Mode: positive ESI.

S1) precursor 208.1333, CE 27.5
strong (>30%): 208.1335 [C12H18NO2+ (precursor)] 165.0913 [C10H13O2+ (C2H5N lost)]
medium (5-30%): 179.1069 [C11H15O2+ (CH3N lost)] 164.0835 [C10H12O2+•] 151.0757 [C9H11O2+ (C3H7N lost)] 177.0915 [C11H13O2+ (CH5N lost)] 161.0839 176.1071 [C11H14NO+ (CH4O lost)]
weak (<5%): 193.1101
The ion is C12H18NO2+. Class: Tetrahydroisoquinolines.

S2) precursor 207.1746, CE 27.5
strong (>30%): 123.0807 [C8H11O+ (C6H12 lost)] 207.1745 [C14H23O+ (precursor)] 95.0861 [C7H11+] 83.0498 [C5H7O+]
medium (5-30%): 133.1014 [C10H13+ (C4H10O lost)] 81.0706 [C6H9+] 105.0704 [C8H9+] 189.1640 [C14H21+ (H2O lost)] 147.1169 [C11H15+ (C3H8O lost)] 93.0705 [C7H9+] 119.0858 [C9H11+ (C5H12O lost)] 107.0860 [C8H11+] 69.0707 [C5H9+] 91.0548 [C7H7+]
The ion is C14H23O+.

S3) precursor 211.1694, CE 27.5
strong (>30%): 109.1017 [C8H13+] 135.1171 [C10H15+ (C3H8O2 lost)] 95.0861 [C7H11+] 67.0551 [C5H7+] 81.0706 [C6H9+]
medium (5-30%): 107.0860 [C8H11+] 119.0860 175.1482 [C13H19+ (2 H2O lost)] 133.1015 [C10H13+ (C3H10O2 lost)] 137.0963 [C9H13O+ (C4H10O lost)] 193.1589 [C13H21O+ (H2O lost)] 69.0707 [C5H9+] 55.0551 [C4H7+] 83.0498 [C5H7O+]
The ion is C13H23O2+.

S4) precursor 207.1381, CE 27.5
strong (>30%): 207.1383 [C13H19O2+ (precursor)] 149.0963 [C10H13O+ (C3H6O lost)] 119.0859 [C9H11+ (C4H8O2 lost)] 147.1171 [C11H15+ (C2H4O2 lost)] 105.0704 [C8H9+] 189.1275 [C13H17O+ (H2O lost)] 123.0807 [C8H11O+ (C5H8O lost)] 161.1328 [C12H17+ (CH2O2 lost)] 91.0548 [C7H7+] 107.0859 [C8H11+] 109.0652 [C7H9O+ (C6H10O lost)] 121.1015 [C9H13+ (C4H6O2 lost)]
medium (5-30%): 93.0705 [C7H9+] 95.0862 [C7H11+]
The ion is C13H19O2+.

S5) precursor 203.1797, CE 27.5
strong (>30%): 147.1171 [C11H15+ (C4H8 lost)] 203.1798 [C15H23+ (precursor)] 105.0704 [C8H9+ (C7H14 lost)] 119.0859 [C9H11+ (C6H12 lost)] 133.1014 [C10H13+ (C5H10 lost)] 95.0862 [C7H11+] 109.1017 [C8H13+ (C7H10 lost)]
medium (5-30%): 81.0707 [C6H9+] 161.1329 [C12H17+ (C3H6 lost)] 107.0861 [C8H11+ (C7H12 lost)] 91.0549 [C7H7+] 67.0552 [C5H7+] 121.1015 [C9H13+ (C6H10 lost)] 93.0706 [C7H9+]
The ion is C15H23+.

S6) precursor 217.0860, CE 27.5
strong (>30%): 173.0962 [C12H13O+ (CO2 lost)] 145.1013 [C11H13+ (C2O3 lost)] 158.0728 [C11H10O+•] 155.0862 [C12H11+ (CH2O3 lost)]
medium (5-30%): 189.1276 105.0703 [C8H9+] 147.0806 [C10H11O+ (C3H2O2 lost)] 143.0857 [C11H11+ (C2H2O3 lost)] 217.0882 [C13H13O3+ (precursor)] 199.0757 [C13H11O2+ (H2O lost)] 117.0702 [C9H9+] 155.0711 157.1013 91.0549 [C7H7+]
The ion is C13H13O3+.
Ranked candidates for C13H12O3 [M+H]+: 4-hydroxy-6,7-dimethylnaphthalene-2-carboxylic acid, Cc1cc2cc(C(=O)O)cc(O)c2cc1C, p=0.07; 4-hydroxy-5,8-dimethylnaphthalene-2-carboxylic acid, Cc1ccc(C)c2c(O)cc(C(=O)O)cc12, p=0.04; none of these, p=0.89

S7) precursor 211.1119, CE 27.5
strong (>30%): 211.1119 [C15H15O+ (precursor)] 196.0884 [C14H12O+•] 193.1013 [C15H13+ (H2O lost)]
medium (5-30%): 181.0649 [C13H9O+ (C2H6 lost)] 183.1169 [C14H15+ (CO lost)] 168.0935 [C13H12+•] 181.1011 [C14H13+ (CH2O lost)] 157.1013 [C12H13+ (C3H2O lost)] 155.0856 [C12H11+ (C3H4O lost)] 178.0776 [C14H10+•] 153.0700 [C12H9+ (C3H6O lost)] 167.0858 [C13H11+ (C2H4O lost)] 137.0597 169.1013 [C13H13+ (C2H2O lost)]
C15H15O+; most likely C15H14O as [M+H]+. No structure assigned.

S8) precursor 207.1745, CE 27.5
strong (>30%): 123.0807 [C8H11O+ (C6H12 lost)] 207.1745 [C14H23O+ (precursor)] 83.0498 [C5H7O+]
medium (5-30%): 95.0861 [C7H11+] 133.1013 [C10H13+ (C4H10O lost)] 81.0706 [C6H9+] 105.0704 [C8H9+] 189.1640 [C14H21+ (H2O lost)] 69.0707 [C5H9+] 147.1170 [C11H15+ (C3H8O lost)] 119.0859 [C9H11+ (C5H12O lost)] 107.0860 [C8H11+] 93.0705 [C7H9+] 91.0548 [C7H7+]
The ion is C14H23O+.

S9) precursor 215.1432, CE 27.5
strong (>30%): 215.1433 [C15H19O+ (precursor)] 155.0856 [C12H11+ (C3H8O lost)] 197.1327 [C15H17+ (H2O lost)] 119.0858 [C9H11+ (C6H8O lost)] 145.1012 [C11H13+ (C4H6O lost)] 131.0858 [C10H11+ (C5H8O lost)]
medium (5-30%): 169.1013 [C13H13+ (C2H6O lost)] 143.0857 [C11H11+ (C4H8O lost)] 157.1014 [C12H13+ (C3H6O lost)] 182.1093 [C14H14+•] 105.0703 [C8H9+] 91.0549 [C7H7+] 117.0702 [C9H9+ (C6H10O lost)] 173.0963 [C12H13O+ (C3H6 lost)]
Level 2: 8a-methyl-3,5-dimethylidene-dodecahydronaphtho[2,3-b]furan-2-one | C15H20O2 | [M+H-H2O]+ | C=C1C(=O)OC2CC3(C)CCCC(=C)C3CC12.

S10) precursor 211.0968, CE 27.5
strong (>30%): 170.0576 [C8H10O4+•] 99.0446 [C5H7O2+] 137.0599 [C8H9O2+ (C3H6O2 lost)] 179.0706 [C10H11O3+ (CH4O lost)] 155.0340 [C7H7O4+ (C4H8 lost)]
medium (5-30%): 71.0500 [C4H7O+] 181.1013 193.1016 183.1171 157.1013 119.0496 [C8H7O+ (C3H8O3 lost)] 168.0936 147.0442 [C9H7O2+ (C2H8O2 lost)] 155.0857
The ion is C11H15O4+.

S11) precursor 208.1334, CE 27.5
strong (>30%): 208.1335 [C12H18NO2+ (precursor)] 165.0913 [C10H13O2+ (C2H5N lost)]
medium (5-30%): 145.0650 [C10H9O+ (C2H9NO lost)] 177.0912 [C11H13O2+ (CH5N lost)] 117.0703 [C9H9+ (C3H9NO2 lost)] 179.1070 [C11H15O2+ (CH3N lost)] 151.0755 [C9H11O2+ (C3H7N lost)]
weak (<5%): 105.0704 [C8H9+] 133.0651 [C9H9O+ (C3H9NO lost)] 91.0550 [C7H7+] 115.0547 [C9H7+ (C3H11NO2 lost)] 123.0805 [C8H11O+ (C4H7NO lost)] 150.0677 176.1073 [C11H14NO+ (CH4O lost)]
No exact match. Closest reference: 6,7-Dimethoxy-1,2,3,4-tetrahydroisoquinoline, COc1cc2c(cc1OC)CNCC2 ([M+H]+ 194.1176), shifted by +14.0157 (+CH2). Ion C12H18NO2+, neutral C12H17NO2. Probably one more CH2 (methylated form or homolog); the site is not known. Treat the relationship as a lead only.

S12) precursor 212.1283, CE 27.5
strong (>30%): 166.1229 [C10H16NO+ (CH2O2 lost)] 81.0706 [C6H9+]
medium (5-30%): 123.1171 [C9H15+ (C2H3NO3 lost)] 124.0760 [C7H10NO+ (C4H8O2 lost)] 212.1288 [C11H18NO3+ (precursor)] 140.1071 [C8H14NO+ (C3H4O2 lost)] 194.1180 [C11H16NO2+ (H2O lost)] 95.0861 [C7H11+] 67.0551 [C5H7+] 138.1277 [C9H16N+ (C2H2O3 lost)]
weak (<5%): 138.0912 [C8H12NO+ (C3H6O2 lost)] 69.0707 [C5H9+]
The ion is C11H18NO3+.

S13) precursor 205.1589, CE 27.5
strong (>30%): 147.1170 [C11H15+ (C3H6O lost)] 105.0704 [C8H9+] 187.1484 [C14H19+ (H2O lost)] 205.1590 [C14H21O+ (precursor)] 119.0860 [C9H11+ (C5H10O lost)] 145.1014 [C11H13+ (C3H8O lost)]
medium (5-30%): 159.1171 [C12H15+ (C2H6O lost)] 107.0861 [C8H11+ (C6H10O lost)] 131.0858 [C10H11+ (C4H10O lost)] 93.0706 [C7H9+] 91.0549 [C7H7+] 81.0706 [C6H9+] 95.0862 [C7H11+] 121.1015 [C9H13+ (C5H8O lost)]
The ion is C14H21O+.

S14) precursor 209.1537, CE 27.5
strong (>30%): 83.0499 [C5H7O+] 167.1433 [C11H19O+ (C2H2O lost)] 55.0551 [C4H7+] 151.1119 [C10H15O+ (C3H6O lost)] 209.1536 [C13H21O2+ (precursor)] 107.0860 [C8H11+] 83.0863 [C6H11+]
medium (5-30%): 109.1015 [C8H13+] 121.1015 [C9H13+ (C4H8O2 lost)] 93.0707 [C7H9+] 109.0653 [C7H9O+] 69.0344 [C4H5O+] 95.0862 [C7H11+] 123.1171 [C9H15+ (C4H6O2 lost)]
The ion is C13H21O2+.

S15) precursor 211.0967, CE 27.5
strong (>30%): 170.0575 [C8H10O4+•] 99.0446 [C5H7O2+] 179.0705 [C10H11O3+ (CH4O lost)] 137.0599 [C8H9O2+ (C3H6O2 lost)] 155.0340 [C7H7O4+ (C4H8 lost)]
medium (5-30%): 183.1169 168.0936 193.1016 71.0500 [C4H7O+] 181.1013 157.1014 147.0442 [C9H7O2+ (C2H8O2 lost)] 155.0857 119.0495 [C8H7O+ (C3H8O3 lost)]
The ion is C11H15O4+.

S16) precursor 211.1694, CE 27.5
strong (>30%): 109.1016 [C8H13+] 137.0962 [C9H13O+ (C4H10O lost)] 95.0861 [C7H11+] 193.1590 [C13H21O+ (H2O lost)] 175.1483 [C13H19+ (2 H2O lost)] 137.0598 67.0551 [C5H7+] 135.1169 [C10H15+ (C3H8O2 lost)] 133.1014 [C10H13+ (C3H10O2 lost)] 119.0858 81.0706 [C6H9+]
medium (5-30%): 111.0809 [C7H11O+] 123.0807 [C8H11O+ (C5H12O lost)] 107.0860 [C8H11+]
The ion is C13H23O2+.

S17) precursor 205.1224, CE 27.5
strong (>30%): 159.1170 [C12H15+ (CH2O2 lost)] 105.0704 [C8H9+] 205.1225 [C13H17O2+ (precursor)] 119.0858 [C9H11+ (C4H6O2 lost)] 117.0702 [C9H9+ (C4H8O2 lost)]
medium (5-30%): 131.0858 [C10H11+ (C3H6O2 lost)] 187.1120 [C13H15O+ (H2O lost)] 145.0649 [C10H9O+ (C3H8O lost)] 91.0549 [C7H7+] 173.0601 115.0546 [C9H7+ (C4H10O2 lost)] 133.1014 [C10H13+ (C3H4O2 lost)] 161.1326 [C12H17+ (CO2 lost)] 144.0934 [C11H12+•]
The ion is C13H17O2+.

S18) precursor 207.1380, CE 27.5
strong (>30%): 95.0861 [C7H11+] 207.1382 [C13H19O2+ (precursor)] 123.0808 [C8H11O+ (C5H8O lost)] 149.0962 [C10H13O+ (C3H6O lost)] 85.0291 [C4H5O2+] 119.0859 [C9H11+ (C4H8O2 lost)] 189.1276 [C13H17O+ (H2O lost)] 123.1171 [C9H15+ (C4H4O2 lost)] 67.0551 [C5H7+]
medium (5-30%): 147.1170 [C11H15+ (C2H4O2 lost)] 105.0704 [C8H9+] 121.1014 [C9H13+ (C4H6O2 lost)] 107.0860 [C8H11+] 91.0549 [C7H7+]
The ion is C13H19O2+.
Ranked candidates for C13H18O2 [M+H]+: 4-Oxo-b-ionone, CC(=O)C=CC1=C(C)C(=O)CCC1(C)C, p=0.08; 3,5,5-trimethyl-4-[(E)-3-oxobut-1-enyl]cyclohex-2-en-1-one, CC(=O)C=CC1C(C)=CC(=O)CC1(C)C, p=0.05; none of these, p=0.87

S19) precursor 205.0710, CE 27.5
strong (>30%): 127.0393 [C6H7O3+ (C2H6O3 lost)] 69.0343 [C4H5O+] 97.0290 [C5H5O2+] 169.0497 [C8H9O4+ (2 H2O lost)] 85.0291 [C4H5O2+] 61.0293 [C2H5O2+] 123.0444 [C7H7O2+ (CH6O4 lost)] 115.0394 [C5H7O3+ (C3H6O3 lost)] 81.0343 [C5H5O+] 111.0445 [C6H7O2+ (C2H6O4 lost)] 187.0604 [C8H11O5+ (H2O lost)] 151.0391 [C8H7O3+ (3 H2O lost)] 99.0445 [C5H7O2+]
medium (5-30%): 73.0292 [C3H5O2+]
The ion is C8H13O6+.

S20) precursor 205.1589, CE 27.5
strong (>30%): 205.1589 [C14H21O+ (precursor)] 159.1171 [C12H15+ (C2H6O lost)] 187.1484 [C14H19+ (H2O lost)] 145.1013 [C11H13+ (C3H8O lost)] 105.0704 [C8H9+] 107.0860 [C8H11+ (C6H10O lost)] 147.1171 [C11H15+ (C3H6O lost)] 93.0705 [C7H9+] 119.0860 [C9H11+ (C5H10O lost)] 121.1015 [C9H13+ (C5H8O lost)] 81.0707 [C6H9+] 95.0861 [C7H11+] 131.0858 [C10H11+ (C4H10O lost)] 135.1171 [C10H15+ (C4H6O lost)]
The ion is C14H21O+.

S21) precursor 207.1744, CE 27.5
strong (>30%): 207.1745 [C14H23O+ (precursor)] 119.0859 [C9H11+ (C5H12O lost)] 189.1639 [C14H21+ (H2O lost)] 95.0861 [C7H11+] 133.1013 [C10H13+ (C4H10O lost)] 81.0706 [C6H9+] 107.0860 [C8H11+] 105.0703 [C8H9+] 161.1326 [C12H17+ (C2H6O lost)] 93.0705 [C7H9+] 123.0807 [C8H11O+ (C6H12 lost)] 147.1169 [C11H15+ (C3H8O lost)] 91.0548 [C7H7+] 83.0498 [C5H7O+]
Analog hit: b-Caryophyllene oxide | C=C1CCC2OC2(C)CCC2C1CC2(C)C | [M+H]+ | delta -14.0157 | -CH2. Formula C14H22O, [M+H]+. Most simply one CH2 fewer (demethylated form or lower homolog), position undetermined. Treat the relationship as a lead only.

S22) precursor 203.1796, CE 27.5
strong (>30%): 147.1170 [C11H15+ (C4H8 lost)] 203.1797 [C15H23+ (precursor)] 105.0704 [C8H9+ (C7H14 lost)] 119.0859 [C9H11+ (C6H12 lost)] 133.1014 [C10H13+ (C5H10 lost)] 95.0861 [C7H11+]
medium (5-30%): 109.1016 [C8H13+ (C7H10 lost)] 81.0707 [C6H9+] 161.1328 [C12H17+ (C3H6 lost)] 107.0860 [C8H11+ (C7H12 lost)] 91.0549 [C7H7+] 93.0705 [C7H9+] 121.1015 [C9H13+ (C6H10 lost)] 67.0551 [C5H7+]
The ion is C15H23+.

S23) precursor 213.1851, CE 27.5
strong (>30%): 177.1640 [C13H21+ (2 H2O lost)] 121.1015 95.0862 [C7H11+] 107.0861 [C8H11+] 99.0810 [C6H11O+]
medium (5-30%): 81.0707 [C6H9+] 93.0705 [C7H9+] 111.0809 [C7H11O+] 69.0707 [C5H9+] 213.1848 [C13H25O2+ (precursor)] 135.1171 [C10H15+ (C3H10O2 lost)] 185.1326 195.1748 [C13H23O+ (H2O lost)] 195.1173
The ion is C13H25O2+.

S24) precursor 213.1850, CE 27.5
strong (>30%): 177.1640 [C13H21+ (2 H2O lost)] 121.1015 95.0861 [C7H11+] 107.0860 [C8H11+] 81.0707 [C6H9+]
medium (5-30%): 93.0705 [C7H9+] 109.1017 [C8H13+] 99.0811 [C6H11O+] 167.0706 69.0708 [C5H9+] 83.0862 [C6H11+] 135.1173 [C10H15+ (C3H10O2 lost)] 55.0551 [C4H7+] 107.0496
The ion is C13H25O2+.

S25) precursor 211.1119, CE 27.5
strong (>30%): 211.1120 [C15H15O+ (precursor)] 193.1015 [C15H13+ (H2O lost)] 181.1014 [C14H13+ (CH2O lost)] 155.0857 [C12H11+ (C3H4O lost)] 183.1171 [C14H15+ (CO lost)] 168.0937 [C13H12+•] 178.0779 [C14H10+•]
medium (5-30%): 153.0701 [C12H9+ (C3H6O lost)] 157.1014 [C12H13+ (C3H2O lost)] 196.0887 [C14H12O+•] 166.0780 [C13H10+•] 167.0858 [C13H11+ (C2H4O lost)] 181.0653 [C13H9O+ (C2H6 lost)] 165.0701 [C13H9+ (C2H6O lost)]
The ion is C15H15O+.

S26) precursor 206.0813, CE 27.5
strong (>30%): 178.0865 [C10H12NO2+ (CO lost)] 206.0817 [C11H12NO3+ (precursor)] 150.0915 [C9H12NO+ (C2O2 lost)]
medium (5-30%): 67.0551 [C5H7+] 108.0813 [C7H10N+ (C4H2O3 lost)] 95.0497 [C6H7O+] 110.0606 [C6H8NO+ (C5H4O2 lost)] 122.0968 [C8H12N+ (C3O3 lost)] 79.0550 [C6H7+]
weak (<5%): 96.0450 [C5H6NO+] 107.0735
The ion is C11H12NO3+.

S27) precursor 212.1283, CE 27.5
strong (>30%): 151.0755 [C9H11O2+ (C2H7NO lost)] 91.0549 [C7H7+]
medium (5-30%): 119.0495 [C8H7O+ (C3H11NO2 lost)] 212.1285 [C11H18NO3+ (precursor)] 168.0740 95.0498 [C6H7O+] 173.0285 98.9759
weak (<5%): 56.9657
The ion is C11H18NO3+.

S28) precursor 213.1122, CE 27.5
strong (>30%): 195.1018 [C11H15O3+ (H2O lost)] 180.0783 [C10H12O3+•] 165.0549 [C9H9O3+ (C2H8O lost)]
medium (5-30%): 164.0836 [C10H12O2+•] 149.0600 [C9H9O2+ (C2H8O2 lost)] 133.0286 [C8H5O2+ (C3H12O2 lost)] 150.0679 121.0652 [C8H9O+ (C3H8O3 lost)] 137.0599 [C8H9O2+ (C3H8O2 lost)] 167.0707 [C9H11O3+ (C2H6O lost)] 105.0705 [C8H9+] 91.0548 [C7H7+] 107.0496 [C7H7O+] 133.0652 [C9H9O+ (C2H8O3 lost)]
C11H17O4+; most likely C11H16O4 as [M+H]+. No structure assigned.

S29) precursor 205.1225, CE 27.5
strong (>30%): 145.1013 [C11H13+ (C2H4O2 lost)] 205.1225 [C13H17O2+ (precursor)]
medium (5-30%): 159.1171 [C12H15+ (CH2O2 lost)] 105.0704 [C8H9+] 131.0857 [C10H11+ (C3H6O2 lost)] 117.0703 [C9H9+ (C4H8O2 lost)] 187.1118 [C13H15O+ (H2O lost)] 91.0548 [C7H7+] 130.0781 [C10H10+•] 119.0859 [C9H11+ (C4H6O2 lost)] 143.0857 [C11H11+ (C2H6O2 lost)] 129.0700 [C10H9+ (C3H8O2 lost)] 85.0291 [C4H5O2+] 144.0936
The ion is C13H17O2+.

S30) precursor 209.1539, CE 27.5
strong (>30%): 151.1120 [C10H15O+ (C3H6O lost)] 191.1432 [C13H19O+ (H2O lost)] 107.0861 [C8H11+] 121.1015 [C9H13+ (C4H8O2 lost)]
medium (5-30%): 95.0862 [C7H11+] 149.1328 [C11H17+ (C2H4O2 lost)] 209.1539 [C13H21O2+ (precursor)] 109.0653 [C7H9O+] 133.1014 [C10H13+ (C3H8O2 lost)] 93.0706 [C7H9+] 109.1017 [C8H13+] 135.0806 [C9H11O+ (C4H10O lost)] 81.0706 [C6H9+] 69.0708 [C5H9+]
The ion is C13H21O2+.

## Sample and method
Organism listed for the study: Laurus nobilis
Instrument: Q Exactive
Project: Reference metabolome of Laurus nobilis, several tissues, redundant spectra removed
